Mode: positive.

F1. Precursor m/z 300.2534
109.101,"59" [C8H13+]
121.101,"17" [C9H13+]
127.112,"100" [C8H15O+]
139.112,"53" [C9H15O+]
155.107,"31" [C9H15O2+]
156.138,"100" [C9H18NO+]
172.133,"40" [C9H18NO2+]
173.117,"34" [C9H17O3+]
283.227,"22" [C17H31O3+]
300.251,"14" [C17H34NO3+ (precursor)]
What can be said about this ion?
The ion is C17H34NO3+. Observed at 606 s.

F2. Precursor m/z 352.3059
85.101,"19" [C6H13+]
89.060,"100"
107.070,"6" [C4H11O3+]
133.086,"50"
151.097,"9" [C6H15O4+]
177.112,"10"
195.123,"77" [C8H19O5+]
229.216,"2"
307.210,"3"
335.279,"22" [C18H39O5+]
What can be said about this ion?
C18H42NO5+; most likely C18H38O5 as [M+NH4]+. No structure assigned. Class: Organooxygen compounds. Observed at 627 s.
Structure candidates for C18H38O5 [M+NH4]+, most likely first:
- 2-[2-[2-(2-decoxyethoxy)ethoxy]ethoxy]ethanol, CCCCCCCCCCOCCOCCOCCOCCO: 37%
- 2-[2-[2-[2-(8-methylnonoxy)ethoxy]ethoxy]ethoxy]ethanol, CC(C)CCCCCCCOCCOCCOCCOCCO: 5%
- none of these: 58%

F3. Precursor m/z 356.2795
89.060,"23"
93.070,"11" [C7H9+]
121.065,"62" [C8H9O+]
133.086,"18"
139.076,"7" [C8H11O2+]
156.102,"6" [C8H14NO2+]
165.091,"50" [C10H13O2+]
211.076,"6"
227.128,"100" [C12H19O4+]
283.210,"6"
Identity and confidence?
C20H38NO4+; most likely C20H34O4 as [M+NH4]+. No structure assigned. Class: Benzene and substituted derivatives. Observed at 633 s.
Structure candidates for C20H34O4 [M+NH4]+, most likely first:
- CC(C)(C)CC(C)(C)c1ccc(OCCOCCOCCO)cc1: 49%
- none of these: 51%

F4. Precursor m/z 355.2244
83.086,"23" [C6H11+]
98.984,"30" [H4O4P+]
101.096,"24" [C6H13O+]
125.000,"8" [C2H6O4P+]
143.011,"18" [C2H8O5P+]
199.073,"100" [C6H16O5P+]
255.136,"24" [C10H24O5P+]
299.162,"10" [C12H28O6P+]
337.230,"2"
355.224,"7" [C16H36O6P+ (precursor)]
Best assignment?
C16H36O6P+; most likely C16H35O6P as [M+H]+. No structure assigned. Class: Organic phosphoric acids and derivatives. Observed at 626 s.
Structure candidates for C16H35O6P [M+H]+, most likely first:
- CCCCOCCOP(=O)(OCCCC)OCCOCCCC (in silico): 22%
- none of these: 78%

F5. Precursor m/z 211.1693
81.070,"33" [C6H9+]
83.086,"25" [C6H11+]
95.086,"86" [C7H11+]
109.065,"23" [C7H9O+]
109.101,"74" [C8H13+]
123.080,"42" [C8H11O+]
123.117,"34" [C9H15+]
127.075,"45" [C7H11O2+]
165.164,"37" [C12H21+]
211.169,"100" [C13H23O2+ (precursor)]
Identity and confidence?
C13H23O2+; most likely C13H22O2 as [M+H]+. No structure assigned. Observed at 612 s.

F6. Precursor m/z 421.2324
95.086,"1"
107.085,"1"
120.966,"1"
141.089,"1" [C6H14NaO2+]
146.982,"33" [C2H5NaO4P+]
203.044,"5" [C6H13NaO4P+]
221.055,"11" [C6H15NaO5P+]
321.144,"30" [C12H27NaO6P+]
421.233,"100" [C18H39NaO7P+ (precursor)]
What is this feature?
C18H39NaO7P+; most likely C18H39O7P as [M+Na]+. No structure assigned. Class: Organic phosphoric acids and derivatives. Observed at 631 s.
Structure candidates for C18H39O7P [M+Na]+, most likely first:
- Tri(butoxyethyl)phosphate, CCCCOCCOP(=O)(OCCOCCCC)OCCOCCCC: 17%
- none of these: 83%

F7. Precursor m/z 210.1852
83.086,"18" [C6H11+]
84.045,"2"
85.101,"2"
128.107,"69" [C7H14NO+]
210.185,"100" [C13H24NO+ (precursor)]
Identity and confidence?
The ion is C13H24NO+. Observed at 592 s.
Structure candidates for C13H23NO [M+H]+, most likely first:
- N,N-dicyclohexylformamide, O=CN(C1CCCCC1)C1CCCCC1: 22%
- N-cyclohexylcyclohexanecarboxamide, O=C(NC1CCCCC1)C1CCCCC1: 5%
- none of these: 73%

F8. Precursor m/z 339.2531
81.070,"23" [C6H9+]
93.070,"58" [C7H9+]
95.085,"9" [C7H11+]
107.086,"34" [C8H11+]
109.101,"10" [C8H13+]
133.101,"43" [C10H13+]
135.117,"39" [C10H15+]
151.112,"34" [C10H15O+]
153.127,"100" [C10H17O+]
169.122,"12" [C10H17O2+]
Identity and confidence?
C20H35O4+; most likely C20H34O4 as [M+H]+. No structure assigned. Observed at 605 s.

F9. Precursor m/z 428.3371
81.070,"66" [C6H9+]
93.070,"87" [C7H9+]
95.086,"70" [C7H11+]
107.086,"63" [C8H11+]
119.086,"63" [C9H11+]
121.065,"61" [C8H9O+]
137.060,"77" [C8H9O2+]
156.102,"65" [C8H14NO2+]
175.112,"94" [C12H15O+]
271.154,"100" [C14H23O5+]
Identity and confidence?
Best ion formula, uncertain: C24H46NO5+. Observed at 633 s.

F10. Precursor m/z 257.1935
77.006,"5" [C2H5OS+]
81.070,"9" [C6H9+]
83.086,"6" [C6H11+]
95.086,"13" [C7H11+]
97.101,"7" [C7H13+]
109.101,"10" [C8H13+]
111.117,"6" [C8H15+]
123.117,"8" [C9H15+]
137.132,"5" [C10H17+]
257.193,"100" [C15H29OS+ (precursor)]
Best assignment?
The ion is C15H29OS+. Observed at 615 s.

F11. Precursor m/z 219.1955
83.086,"12" [C6H11+]
89.060,"100"
101.096,"21" [C6H13O+]
107.070,"14" [C4H11O3+]
145.102,"1"
145.122,"7" [C8H17O2+]
159.117,"2"
161.133,"2"
163.133,"5" [C8H19O3+]
201.164,"2"
What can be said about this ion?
The ion is C12H27O3+. Class: Organooxygen compounds. Observed at 602 s.

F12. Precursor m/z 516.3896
89.060,"55"
121.065,"35" [C8H9O+]
133.086,"51"
165.091,"39" [C10H13O2+]
177.112,"14"
233.190,"14" [C16H25O+]
277.217,"30" [C18H29O2+]
359.207,"83" [C18H31O7+]
471.332,"54" [C26H47O7+]
516.389,"100" [C28H54NO7+ (precursor)]
Identity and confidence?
C28H54NO7+; most likely C28H50O7 as [M+NH4]+. No structure assigned. Observed at 630 s.

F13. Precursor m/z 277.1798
107.086,"2"
157.050,"8"
159.117,"2"
177.128,"2"
179.107,"12" [C11H15O2+]
204.139,"2"
219.138,"2"
235.169,"100" [C15H23O2+]
259.206,"2"
277.180,"85" [C17H25O3+ (precursor)]
Annotation?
The ion is C17H25O3+. Observed at 632 s.

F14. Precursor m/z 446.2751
83.049,"5" [C5H7O+]
101.060,"11" [C5H9O2+]
111.044,"30" [C6H7O2+]
129.055,"22" [C6H9O3+]
147.065,"10" [C6H11O4+]
179.107,"5" [C11H15O2+]
197.117,"7" [C11H17O3+]
215.128,"63" [C11H19O4+]
301.201,"6" [C16H29O5+]
429.249,"100" [C22H37O8+]
What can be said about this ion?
The ion is C22H40NO8+. Observed at 621 s.

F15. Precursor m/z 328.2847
81.070,"29" [C6H9+]
121.065,"58" [C8H9O+]
127.112,"65" [C8H15O+]
128.071,"76"
149.133,"33" [C11H17+]
167.143,"29" [C11H19O+]
172.097,"43" [C8H14NO3+]
184.170,"100" [C11H22NO+]
200.165,"55" [C11H22NO2+]
283.209,"37"
Best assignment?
The ion is C19H38NO3+. Observed at 639 s.

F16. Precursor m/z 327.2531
81.070,"53" [C6H9+]
85.101,"83" [C6H13+]
93.070,"39" [C7H9+]
95.086,"75" [C7H11+]
98.984,"38"
113.096,"83" [C7H13O+]
121.101,"79" [C9H13+]
139.112,"60" [C9H15O+]
277.216,"100" [C18H29O2+]
309.244,"43"
Best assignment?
C19H35O4+; most likely C19H34O4 as [M+H]+. No structure assigned. Class: Fatty Acyls. Observed at 610 s.

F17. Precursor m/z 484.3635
107.086,"12" [C8H11+]
109.101,"13" [C8H13+]
128.143,"21" [C8H18N+]
152.107,"11" [C9H14NO+]
154.123,"39" [C9H16NO+]
169.122,"16" [C10H17O2+]
170.118,"100" [C9H16NO2+]
172.133,"39" [C9H18NO2+]
279.232,"32" [C18H31O2+]
466.353,"11" [C27H48NO5+]
Which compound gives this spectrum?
C27H50NO6+; most likely C27H49NO6 as [M+H]+. No structure assigned. Observed at 600 s.

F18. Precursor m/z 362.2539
101.060,"22" [C5H9O2+]
111.044,"100" [C6H7O2+]
115.075,"54" [C6H11O2+]
129.055,"52" [C6H9O3+]
135.117,"23" [C10H15+]
143.070,"60" [C7H11O3+]
153.128,"43" [C10H17O+]
161.081,"57" [C7H13O4+]
185.154,"29" [C11H21O2+]
331.212,"19" [C17H31O6+]
What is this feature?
The ion is C18H36NO6+. Class: Fatty Acyls. Observed at 630 s.

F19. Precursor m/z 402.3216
81.070,"14" [C6H9+]
93.070,"16" [C7H9+]
95.086,"7" [C7H11+]
107.086,"14" [C8H11+]
109.101,"13" [C8H13+]
135.117,"25" [C10H15+]
153.127,"100" [C10H17O+]
155.107,"18" [C9H15O2+]
173.117,"16" [C9H17O3+]
187.133,"32" [C10H19O3+]
What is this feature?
Best ion formula, uncertain: C22H44NO5+. Observed at 635 s.

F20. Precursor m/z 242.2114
81.070,"58" [C6H9+]
83.086,"41" [C6H11+]
95.086,"100" [C7H11+]
97.101,"63" [C7H13+]
98.096,"42" [C6H12N+]
109.101,"66" [C8H13+]
123.117,"38" [C9H15+]
133.101,"36" [C10H13+]
189.164,"92" [C14H21+]
207.174,"39" [C14H23O+]
Annotation?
The ion is C14H28NO2+. Observed at 593 s.

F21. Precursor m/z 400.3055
83.086,"21" [C6H11+]
89.060,"41"
98.984,"25"
101.096,"24" [C6H13O+]
121.065,"61" [C8H9O+]
165.091,"40" [C10H13O2+]
199.073,"92"
200.076,"47"
271.154,"100" [C14H23O5+]
300.165,"33"
Which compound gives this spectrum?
C22H42NO5+; most likely C22H38O5 as [M+NH4]+. No structure assigned. Class: Benzene and substituted derivatives. Observed at 631 s.
Structure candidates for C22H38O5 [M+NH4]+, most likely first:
- Triton X-45(n=4), CC(C)(C)CC(C)(C)c1ccc(OCCOCCOCCOCCO)cc1: 44%
- none of these: 56%

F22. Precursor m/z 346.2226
107.086,"9" [C8H11+]
113.060,"100" [C6H9O2+]
135.080,"8" [C9H11O+]
141.091,"49" [C8H13O2+]
153.091,"5" [C9H13O2+]
163.075,"15" [C10H11O2+]
209.081,"8"
209.154,"9" [C13H21O2+]
269.175,"7" [C15H25O4+]
297.170,"6" [C16H25O5+]
Identity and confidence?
C17H32NO6+; most likely C17H28O6 as [M+NH4]+. No structure assigned. Observed at 620 s.

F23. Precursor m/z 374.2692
81.070,"44" [C6H9+]
86.097,"42" [C5H12N+]
93.070,"44" [C7H9+]
95.086,"51" [C7H11+]
105.070,"35" [C8H9+]
107.086,"51" [C8H11+]
109.101,"48" [C8H13+]
121.101,"36" [C9H13+]
226.144,"100" [C12H20NO3+]
329.193,"49"
What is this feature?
The ion is C23H36NO3+. Observed at 636 s.

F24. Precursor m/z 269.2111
81.070,"13" [C6H9+]
83.086,"100" [C6H11+]
95.086,"19" [C7H11+]
107.086,"14" [C8H11+]
109.101,"39" [C8H13+]
123.117,"27" [C9H15+]
133.101,"32" [C10H13+]
151.112,"48" [C10H15O+]
169.122,"27" [C10H17O2+]
187.133,"24" [C10H19O3+]
Annotation?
The ion is C16H29O3+. Observed at 602 s.

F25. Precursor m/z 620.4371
87.044,"21" [C4H7O2+]
89.060,"100" [C4H9O2+]
121.065,"29" [C8H9O+]
133.086,"73" [C6H13O3+]
147.081,"17" [C10H11O+]
165.091,"18" [C10H13O2+]
177.113,"18" [C8H17O4+]
233.190,"35" [C16H25O+]
277.217,"47" [C18H29O2+]
603.411,"15" [C32H59O10+]
Best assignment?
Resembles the [M+NH4]+ spectrum of Nonoxynol-9 (CCCCCCCCCc1ccc(OCCOCCOCCOCCOCCOCCOCCOCCOCCO)cc1, m/z 634.4525); the precursor differs by -CH2. So [M+NH4]+ of C32H58O10. Probably one CH2 fewer (demethylated form or lower homolog); the site is not known. Treat the relationship as a lead only. Observed at 629 s.

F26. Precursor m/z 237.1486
107.086,"19" [C8H11+]
119.086,"19" [C9H11+]
121.101,"25" [C9H13+]
153.091,"40" [C9H13O2+]
161.133,"38" [C12H17+]
181.122,"37" [C11H17O2+]
201.164,"37"
219.138,"28" [C14H19O2+]
219.174,"21"
237.149,"100" [C14H21O3+ (precursor)]
Annotation?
The ion is C14H21O3+. Observed at 603 s.

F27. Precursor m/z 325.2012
111.044,"6" [C6H7O2+]
153.054,"9" [C8H9O3+]
181.049,"6" [C9H9O4+]
181.122,"3"
191.106,"6" [C12H15O2+]
209.117,"100" [C12H17O3+]
237.112,"84" [C13H17O4+]
269.138,"16" [C14H21O5+]
293.174,"6" [C17H25O4+]
325.200,"3" [C18H29O5+ (precursor)]
Which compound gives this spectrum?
Best ion formula, uncertain: C18H29O5+. Observed at 611 s.

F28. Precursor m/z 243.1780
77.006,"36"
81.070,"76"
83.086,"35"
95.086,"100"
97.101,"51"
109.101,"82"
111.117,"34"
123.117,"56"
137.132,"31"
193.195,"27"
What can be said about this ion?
Not annotated. Observed at 598 s.

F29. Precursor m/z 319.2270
97.065,"6" [C6H9O+]
107.086,"8" [C8H11+]
109.101,"8" [C8H13+]
121.101,"7" [C9H13+]
187.148,"5" [C14H19+]
221.154,"11" [C14H21O2+]
233.154,"100" [C15H21O2+]
261.185,"41" [C17H25O2+]
301.216,"17" [C20H29O2+]
319.226,"21" [C20H31O3+ (precursor)]
What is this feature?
The ion is C20H31O3+. Observed at 598 s.

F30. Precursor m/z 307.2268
81.070,"78" [C6H9+]
85.065,"85" [C5H9O+]
95.086,"83" [C7H11+]
109.101,"96" [C8H13+]
121.101,"72" [C9H13+]
135.117,"86" [C10H15+]
177.164,"94" [C13H21+]
243.211,"65" [C18H27+]
271.206,"86" [C19H27O+]
289.216,"100" [C19H29O2+]
Identity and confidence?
The ion is C19H31O3+. Observed at 615 s.

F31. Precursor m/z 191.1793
83.086,"15" [C6H11+]
91.054,"10" [C7H7+]
93.070,"20" [C7H9+]
105.070,"9" [C8H9+]
107.086,"40" [C8H11+]
119.086,"23" [C9H11+]
121.101,"32" [C9H13+]
135.117,"100" [C10H15+]
149.133,"11" [C11H17+]
191.179,"22" [C14H23+ (precursor)]
What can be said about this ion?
The ion is C14H23+. Observed at 590 s.

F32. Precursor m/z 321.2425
81.070,"100" [C6H9+]
95.086,"50" [C7H11+]
107.086,"36" [C8H11+]
125.096,"50" [C8H13O+]
137.133,"56" [C10H17+]
167.107,"36" [C10H15O2+]
185.117,"66" [C10H17O3+]
215.180,"37" [C16H23+]
303.231,"42" [C20H31O2+]
321.242,"47" [C20H33O3+ (precursor)]
Annotation?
C20H33O3+; most likely C20H32O3 as [M+H]+. No structure assigned. Observed at 617 s.

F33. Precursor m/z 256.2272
81.070,"73" [C6H9+]
83.086,"48" [C6H11+]
95.086,"100" [C7H11+]
97.101,"71" [C7H13+]
109.101,"55" [C8H13+]
111.117,"30" [C8H15+]
121.101,"47" [C9H13+]
123.117,"30" [C9H15+]
203.180,"70" [C15H23+]
221.190,"40" [C15H25O+]
Annotation?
The ion is C15H30NO2+. Observed at 612 s.

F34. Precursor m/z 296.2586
81.070,"100" [C6H9+]
95.086,"80" [C7H11+]
109.101,"51" [C8H13+]
121.101,"64" [C9H13+]
123.117,"40" [C9H15+]
135.117,"49" [C10H15+]
141.127,"58" [C9H17O+]
219.175,"71" [C15H23O+]
261.221,"52" [C18H29O+]
279.232,"70" [C18H31O2+]
Annotation?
The ion is C18H34NO2+. Observed at 621 s.

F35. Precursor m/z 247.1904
75.044,"3"
103.039,"69" [C4H7O3+]
117.055,"100" [C5H9O3+]
124.087,"1"
135.065,"37" [C5H11O4+]
What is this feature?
C13H27O4+; most likely C13H26O4 as [M+H]+. No structure assigned. Observed at 626 s.

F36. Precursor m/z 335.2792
81.070,"9" [C6H9+]
85.101,"22" [C6H13+]
89.060,"100"
95.086,"8" [C7H11+]
109.101,"8" [C8H13+]
133.086,"38"
151.097,"7" [C6H15O4+]
195.123,"23" [C8H19O5+]
261.185,"8"
317.214,"15"
Best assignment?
C18H39O5+; most likely C18H38O5 as [M+H]+. No structure assigned. Class: Organooxygen compounds. Observed at 628 s.
Structure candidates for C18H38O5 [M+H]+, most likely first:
- 2-[2-[2-(2-decoxyethoxy)ethoxy]ethoxy]ethanol, CCCCCCCCCCOCCOCCOCCOCCO: 30%
- 2-[2-[2-[2-(3-methylnonoxy)ethoxy]ethoxy]ethoxy]ethanol, CCCCCCC(C)CCOCCOCCOCCOCCO: 7%
- 2-[2-[2-[2-(8-methylnonoxy)ethoxy]ethoxy]ethoxy]ethanol, CC(C)CCCCCCCOCCOCCOCCOCCO: 6%
- 2-[2-[2-[2-(7-methylnonoxy)ethoxy]ethoxy]ethoxy]ethanol, CCC(C)CCCCCCOCCOCCOCCOCCO: 3%
- none of these: 54%

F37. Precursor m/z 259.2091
77.006,"7" [C2H5OS+]
83.086,"17" [C6H11+]
85.101,"5" [C6H13+]
95.086,"4" [C7H11+]
97.101,"13" [C7H13+]
105.037,"5" [C4H9OS+]
111.117,"5" [C8H15+]
119.053,"4" [C5H11OS+]
133.068,"6" [C6H13OS+]
259.209,"100" [C15H31OS+ (precursor)]
Annotation?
C15H31OS+; most likely C15H30OS as [M+H]+. No structure assigned. Observed at 628 s.

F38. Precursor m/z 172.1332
81.070,"5" [C6H9+]
83.086,"4" [C6H11+]
91.054,"3"
93.070,"3"
95.086,"7" [C7H11+]
109.101,"100" [C8H13+]
111.080,"4" [C7H11O+]
119.086,"8" [C9H11+]
137.096,"6" [C9H13O+]
155.107,"19" [C9H15O2+]
Which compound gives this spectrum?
The ion is C9H18NO2+. Observed at 607 s.

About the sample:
Source given for the study: environmental samples
Acquired on: Q Exactive
Study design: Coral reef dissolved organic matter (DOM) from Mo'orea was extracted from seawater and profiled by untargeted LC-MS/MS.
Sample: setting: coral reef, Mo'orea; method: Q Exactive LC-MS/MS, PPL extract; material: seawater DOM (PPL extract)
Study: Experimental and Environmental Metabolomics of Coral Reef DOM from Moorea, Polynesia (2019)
